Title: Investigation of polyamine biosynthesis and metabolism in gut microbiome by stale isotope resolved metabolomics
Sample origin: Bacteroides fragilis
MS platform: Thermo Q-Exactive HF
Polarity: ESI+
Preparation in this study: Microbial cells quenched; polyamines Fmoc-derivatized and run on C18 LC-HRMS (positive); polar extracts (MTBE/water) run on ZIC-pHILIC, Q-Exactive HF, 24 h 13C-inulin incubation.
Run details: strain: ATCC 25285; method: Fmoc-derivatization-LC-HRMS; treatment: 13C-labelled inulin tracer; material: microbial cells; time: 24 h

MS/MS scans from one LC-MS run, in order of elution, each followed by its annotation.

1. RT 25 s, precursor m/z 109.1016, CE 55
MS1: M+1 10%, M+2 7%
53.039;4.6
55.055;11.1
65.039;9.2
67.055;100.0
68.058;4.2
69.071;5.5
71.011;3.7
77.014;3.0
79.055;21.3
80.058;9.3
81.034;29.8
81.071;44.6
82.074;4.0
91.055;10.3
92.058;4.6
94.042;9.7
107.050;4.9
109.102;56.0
Fragment formulas: 81.071 C6H9+, 79.055 C6H7+, 69.071 C5H9+, 67.055 C5H7+, 65.039 C5H5+, 55.055 C4H7+. The ion is C8H13+.

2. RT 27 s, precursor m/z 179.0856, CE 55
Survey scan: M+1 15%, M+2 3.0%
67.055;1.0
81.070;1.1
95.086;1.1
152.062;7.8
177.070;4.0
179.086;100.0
The ion is C14H11+.

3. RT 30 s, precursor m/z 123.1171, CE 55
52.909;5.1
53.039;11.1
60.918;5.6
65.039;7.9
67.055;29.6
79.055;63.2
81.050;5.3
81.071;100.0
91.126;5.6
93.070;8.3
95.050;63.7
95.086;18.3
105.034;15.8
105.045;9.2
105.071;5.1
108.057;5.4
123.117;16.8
Fragment formulas: 81.071 C6H9+, 79.055 C6H7+. The ion is C9H15+.

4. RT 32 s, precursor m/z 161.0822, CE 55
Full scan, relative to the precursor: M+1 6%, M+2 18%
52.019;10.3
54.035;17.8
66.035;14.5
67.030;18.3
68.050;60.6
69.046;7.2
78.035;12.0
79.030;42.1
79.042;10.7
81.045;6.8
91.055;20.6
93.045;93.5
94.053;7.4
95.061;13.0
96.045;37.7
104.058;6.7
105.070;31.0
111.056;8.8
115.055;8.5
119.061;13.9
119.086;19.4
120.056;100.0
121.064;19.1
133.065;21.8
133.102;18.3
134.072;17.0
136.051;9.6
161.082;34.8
Assigned ions: 120.056 C6H6N3+, 93.045 C5H5N2+, 68.050 C4H6N+. The ion is C8H9N4+.

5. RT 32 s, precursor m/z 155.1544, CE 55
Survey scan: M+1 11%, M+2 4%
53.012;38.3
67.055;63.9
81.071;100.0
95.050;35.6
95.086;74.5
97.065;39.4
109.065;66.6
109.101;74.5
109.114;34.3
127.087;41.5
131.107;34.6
Assigned ions: 109.101 C8H13+, 95.086 C7H11+, 81.071 C6H9+, 67.055 C5H7+. The ion is C9H19N2+.
Structure candidates for C9H18N2 [M+H]+, most likely first: 3,9-diazaspiro[5.5]undecane, C1CC2(CCN1)CCNCC2 20%; 1,2,3,4,4a,5,6,7,8,8a-decahydroquinolin-6-amine, NC1CCC2NCCCC2C1 7%; 6-methyl-1,2,3,4,4a,5,6,7,8,8a-decahydroquinoxaline, CC1CCC2NCCNC2C1 5%; not listed 68%

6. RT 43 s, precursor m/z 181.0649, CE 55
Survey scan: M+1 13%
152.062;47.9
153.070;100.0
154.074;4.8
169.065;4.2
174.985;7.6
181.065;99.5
The ion is C13H9O+.

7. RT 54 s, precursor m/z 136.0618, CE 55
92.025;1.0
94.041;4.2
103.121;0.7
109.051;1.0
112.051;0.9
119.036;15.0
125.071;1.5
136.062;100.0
Fragments: 119.036 C5H3N4+, 109.051 C4H5N4+, 94.041 C4H4N3+, 92.025 C4H2N3+. The ion is C5H6N5+.

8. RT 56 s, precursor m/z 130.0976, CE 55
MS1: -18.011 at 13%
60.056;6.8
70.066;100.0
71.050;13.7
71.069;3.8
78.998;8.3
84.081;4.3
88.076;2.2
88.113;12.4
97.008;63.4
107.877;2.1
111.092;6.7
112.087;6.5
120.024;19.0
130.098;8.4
Fragments: 112.087 C5H10N3+, 71.050 C4H7O+, 70.066 C4H8N+. The ion is C5H12N3O+.
Structure candidates, most likely first: 4-guanidinobutanal, N=C(N)NCCCC=O as [M+H]+ 16%; 1-(diaminomethylidene)pyrrolidin-1-ium-2-ol, NC(N)=[N+]1CCCC1O as [M+H]+ 3%; not listed 81%

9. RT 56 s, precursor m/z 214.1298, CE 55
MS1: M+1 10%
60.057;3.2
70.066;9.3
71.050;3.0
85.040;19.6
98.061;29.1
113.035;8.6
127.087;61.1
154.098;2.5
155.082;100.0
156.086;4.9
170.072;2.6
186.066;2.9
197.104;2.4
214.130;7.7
Peaks explained: 155.082 C7H11N2O2+, 127.087 C6H11N2O+. Ion C8H16N5O2+, likely [M+H]+ of C8H15N5O2; structure open. Likely class: Carboxylic acids and derivatives.
Structure candidates for C8H15N5O2 [M+H]+, most likely first: 2-[3-[(2S)-3,6-dioxopiperazin-2-yl]propyl]guanidine, NC(N)=NCCCC1NC(=O)CNC1=O 46%; not listed 54%

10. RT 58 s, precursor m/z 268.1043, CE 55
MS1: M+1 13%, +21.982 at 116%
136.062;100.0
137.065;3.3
Best structure, with high confidence: Adenosine, Nc1ncnc2c1ncn2C1OC(CO)C(O)C1O (C10H13N5O4, [M+H]+). Likely class: Purine nucleosides.
Structure candidates for C10H13N5O4 [M+H]+, most likely first: Adenosine, Nc1ncnc2c1ncn2C1OC(CO)C(O)C1O 91%; not listed 9%

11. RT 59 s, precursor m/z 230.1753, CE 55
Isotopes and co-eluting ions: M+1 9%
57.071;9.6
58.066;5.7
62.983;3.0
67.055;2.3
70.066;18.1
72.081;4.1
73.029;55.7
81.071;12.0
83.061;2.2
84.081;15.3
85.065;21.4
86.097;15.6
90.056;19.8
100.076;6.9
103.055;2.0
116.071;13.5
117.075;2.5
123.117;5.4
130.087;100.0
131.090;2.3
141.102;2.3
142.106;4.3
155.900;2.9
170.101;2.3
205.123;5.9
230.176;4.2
Peaks explained: 130.087 C6H12NO2+, 73.029 C3H5O2+. The ion is C12H24NO3+.

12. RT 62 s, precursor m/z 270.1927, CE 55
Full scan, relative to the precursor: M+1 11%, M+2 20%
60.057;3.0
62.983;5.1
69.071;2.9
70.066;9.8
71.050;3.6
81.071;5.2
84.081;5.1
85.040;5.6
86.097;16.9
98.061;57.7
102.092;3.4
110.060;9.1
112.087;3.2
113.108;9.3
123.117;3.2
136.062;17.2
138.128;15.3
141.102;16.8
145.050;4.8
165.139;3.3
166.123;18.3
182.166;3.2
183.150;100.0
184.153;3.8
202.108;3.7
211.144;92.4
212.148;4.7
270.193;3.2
Peaks explained: 211.144 C11H19N2O2+, 183.150 C10H19N2O+, 166.123 C10H16NO+, 98.061 C5H8NO+. Ion C12H24N5O2+, likely [M+H]+ of C12H23N5O2; structure open. Likely class: Carboxylic acids and derivatives.
Structure candidates for C12H23N5O2 [M+H]+, most likely first: cyclo(L-Leu-Arg), CC(C)CC1NC(=O)C(CCCNC(=N)N)NC1=O 44%; CCC(C)C1NC(=O)C(CCCNC(=N)N)NC1=O (in silico) 7%; not listed 49%

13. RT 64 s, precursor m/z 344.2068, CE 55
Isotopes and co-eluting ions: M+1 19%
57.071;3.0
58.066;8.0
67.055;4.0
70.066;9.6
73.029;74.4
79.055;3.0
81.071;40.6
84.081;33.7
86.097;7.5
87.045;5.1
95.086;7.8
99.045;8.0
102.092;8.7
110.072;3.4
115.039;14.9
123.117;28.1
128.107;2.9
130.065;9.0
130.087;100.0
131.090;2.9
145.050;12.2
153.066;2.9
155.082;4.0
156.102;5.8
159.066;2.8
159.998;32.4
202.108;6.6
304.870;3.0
Peaks explained: 130.087 C6H12NO2+, 123.117 C9H15+, 115.039 C5H7O3+, 84.081 C5H10N+, 81.071 C6H9+, 73.029 C3H5O2+. The ion is C17H30NO6+.

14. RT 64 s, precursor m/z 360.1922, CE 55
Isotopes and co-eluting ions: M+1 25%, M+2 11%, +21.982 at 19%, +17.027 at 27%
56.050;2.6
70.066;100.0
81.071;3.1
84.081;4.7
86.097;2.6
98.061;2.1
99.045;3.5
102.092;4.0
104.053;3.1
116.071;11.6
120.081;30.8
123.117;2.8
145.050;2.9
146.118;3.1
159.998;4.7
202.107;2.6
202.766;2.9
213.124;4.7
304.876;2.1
Fragments: 120.081 C8H10N+, 116.071 C5H10NO2+, 84.081 C5H10N+, 70.066 C4H8N+. Ion C19H26N3O4+, likely [M+H]+ of C19H25N3O4; structure open. Likely class: Polypeptides.
Structure candidates for C19H25N3O4 [M+H]+, most likely first: Phe-Pro-Pro, NC(Cc1ccccc1)C(=O)N1CCCC1C(=O)N1CCCC1C(=O)O 30%; not listed 70%

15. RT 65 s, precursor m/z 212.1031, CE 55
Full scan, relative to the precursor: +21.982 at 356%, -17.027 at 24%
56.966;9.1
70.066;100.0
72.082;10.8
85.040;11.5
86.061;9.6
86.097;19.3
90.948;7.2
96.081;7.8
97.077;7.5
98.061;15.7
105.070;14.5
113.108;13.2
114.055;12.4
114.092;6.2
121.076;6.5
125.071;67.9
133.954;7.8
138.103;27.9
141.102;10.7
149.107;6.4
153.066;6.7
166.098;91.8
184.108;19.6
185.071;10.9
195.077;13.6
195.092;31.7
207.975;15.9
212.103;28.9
Peaks explained: 166.098 C8H12N3O+, 70.066 C4H8N+. Ion C9H14N3O3+, likely [M+H]+ of C9H13N3O3; structure open.

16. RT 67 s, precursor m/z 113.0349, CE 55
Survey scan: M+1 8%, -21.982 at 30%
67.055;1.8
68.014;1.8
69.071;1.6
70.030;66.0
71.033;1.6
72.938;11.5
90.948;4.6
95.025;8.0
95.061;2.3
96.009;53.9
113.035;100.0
Neutral losses: H3N (ammonia) to 96.009, H2O (water) to 95.025. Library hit: Uracil; C4H4N2O2; [M+H]+; c1c[nH]c(=O)[nH]c1=O. Class: Organoheterocyclic compounds / Diazines.

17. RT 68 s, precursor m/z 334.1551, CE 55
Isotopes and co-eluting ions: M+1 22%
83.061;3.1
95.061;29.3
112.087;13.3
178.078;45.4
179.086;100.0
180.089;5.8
Fragment formulas: 179.086 C14H11+, 112.087 C5H10N3+, 95.061 C5H7N2+. Ion C20H20N3O2+, likely [M+H]+ of C20H19N3O2; structure open. Likely class: Fluorenes.
Structure candidates for C20H19N3O2 [M+H]+, most likely first: O=C(NCCc1cnc[nH]1)OCC1c2ccccc2-c2ccccc21 30%; not listed 70%

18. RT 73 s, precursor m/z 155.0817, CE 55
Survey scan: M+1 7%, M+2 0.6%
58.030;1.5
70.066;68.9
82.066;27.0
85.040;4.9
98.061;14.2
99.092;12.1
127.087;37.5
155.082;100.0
Fragments: 127.087 C6H11N2O+, 98.061 C5H8NO+, 82.066 C5H8N+, 70.066 C4H8N+. Cyclo-prolylglycine, O=C1NCC(=O)N2CCCC12 or a close isomer (C7H10N2O2, [M+H]+). Likely class: Carboxylic acids and derivatives.
Structure candidates for C7H10N2O2 [M+H]+, most likely first: Cyclo-prolylglycine, O=C1NCC(=O)N2CCCC12 92%; not listed 8%

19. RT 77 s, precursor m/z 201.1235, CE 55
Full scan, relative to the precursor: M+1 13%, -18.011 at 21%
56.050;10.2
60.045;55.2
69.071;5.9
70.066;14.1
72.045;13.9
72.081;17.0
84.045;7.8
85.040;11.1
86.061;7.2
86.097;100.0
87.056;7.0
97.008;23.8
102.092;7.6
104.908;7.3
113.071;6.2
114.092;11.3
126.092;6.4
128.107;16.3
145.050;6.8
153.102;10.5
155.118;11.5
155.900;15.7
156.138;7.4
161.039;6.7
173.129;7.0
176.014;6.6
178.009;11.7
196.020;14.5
Main product ions: 86.097 C5H12N+, 72.081 C4H10N+, 60.045 C2H6NO+. Ion C9H17N2O3+, likely [M+H]+ of C9H16N2O3; structure open.

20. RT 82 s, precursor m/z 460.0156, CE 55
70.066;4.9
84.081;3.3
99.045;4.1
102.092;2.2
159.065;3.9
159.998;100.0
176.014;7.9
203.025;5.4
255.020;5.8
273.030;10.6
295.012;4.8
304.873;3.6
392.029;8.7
Not annotated.
